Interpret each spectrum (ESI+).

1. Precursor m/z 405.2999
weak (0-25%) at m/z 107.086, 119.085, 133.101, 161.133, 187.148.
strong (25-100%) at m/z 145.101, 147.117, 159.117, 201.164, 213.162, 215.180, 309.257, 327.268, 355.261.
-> Tentative: methyl (3alpha)-3-hydroxy-12-oxocholan-24-oate (C25H40O4, [M+H]+), COC(=O)CCC(C)C1CCC2C3CCC4CC(O)CCC4(C)C3CC(=O)C12C, or a close isomer. RT = 388 s.
Fragment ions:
  107.086: C8H11+
  119.085: C9H11+
  133.101: C10H13+
  145.101: C11H13+
  147.117: C11H15+
  159.117: C12H15+
  161.133: C12H17+
  187.148: C14H19+
  201.164: C15H21+
  213.162: C16H21+ (loss of C9H20O4)
  215.180: C16H23+ (loss of C9H18O4)
  309.257: C23H33+ (loss of C2H8O4)
  327.268: C23H35O+ (loss of C2H6O3)
  355.261: C24H35O2+ (loss of CH6O2)

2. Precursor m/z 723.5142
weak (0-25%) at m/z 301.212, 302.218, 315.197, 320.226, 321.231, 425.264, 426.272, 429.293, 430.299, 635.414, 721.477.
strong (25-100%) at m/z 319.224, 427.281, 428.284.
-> Not annotated. RT = 396 s

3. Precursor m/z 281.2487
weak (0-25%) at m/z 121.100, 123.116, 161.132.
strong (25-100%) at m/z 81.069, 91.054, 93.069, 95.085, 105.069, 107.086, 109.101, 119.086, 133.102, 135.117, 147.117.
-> The ion is C18H33O2+. RT = 402 s.
Fragment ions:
  81.069: C6H9+
  91.054: C7H7+ (loss of C11H26O2)
  93.069: C7H9+ (loss of C11H24O2)
  95.085: C7H11+ (loss of C11H22O2)
  105.069: C8H9+ (loss of C10H24O2)
  107.086: C8H11+ (loss of C10H22O2)
  109.101: C8H13+ (loss of C10H20O2)
  119.086: C9H11+ (loss of C9H22O2)
  121.100: C9H13+ (loss of C9H20O2)
  123.116: C9H15+ (loss of C9H18O2)
  133.102: C10H13+ (loss of C8H20O2)
  135.117: C10H15+ (loss of C8H18O2)
  147.117: C11H15+ (loss of C7H18O2)

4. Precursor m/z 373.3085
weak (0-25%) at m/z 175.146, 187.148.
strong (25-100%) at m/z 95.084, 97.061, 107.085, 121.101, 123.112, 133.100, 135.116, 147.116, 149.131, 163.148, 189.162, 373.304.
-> The ion is C25H41O2+. RT = 488 s.
Fragment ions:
  95.084: C7H11+
  107.085: C8H11+
  121.101: C9H13+
  133.100: C10H13+
  135.116: C10H15+
  147.116: C11H15+
  149.131: C11H17+
  163.148: C12H19+
  175.146: C13H19+ (loss of C12H22O2)
  187.148: C14H19+ (loss of C11H22O2)
  189.162: C14H21+ (loss of C11H20O2)

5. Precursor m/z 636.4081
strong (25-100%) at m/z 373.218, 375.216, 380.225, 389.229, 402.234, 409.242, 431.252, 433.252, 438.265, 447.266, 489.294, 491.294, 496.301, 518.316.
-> No annotation. RT = 617 s

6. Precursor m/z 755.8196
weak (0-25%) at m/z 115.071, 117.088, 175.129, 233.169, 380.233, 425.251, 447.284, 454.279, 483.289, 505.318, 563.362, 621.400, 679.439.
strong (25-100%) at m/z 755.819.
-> Not annotated. RT = 625 s

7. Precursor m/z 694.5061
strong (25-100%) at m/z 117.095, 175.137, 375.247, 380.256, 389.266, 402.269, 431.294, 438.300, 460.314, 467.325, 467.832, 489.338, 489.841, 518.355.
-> Level 4: C43H68NO6+. RT = 657 s.
Fragment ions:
  380.256: C25H34NO2+
  389.266: C24H37O4+
  431.294: C30H39O2+
  438.300: C28H40NO3+
  489.338: C33H45O3+

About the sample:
Organism or sample type: Mus musculus
Instrument: maXis
Material: feces
Method: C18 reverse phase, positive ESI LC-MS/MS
Treatment: drinking water only (control)
Treatment stage: Treatment
Time: day of treatment: d5
MassIVE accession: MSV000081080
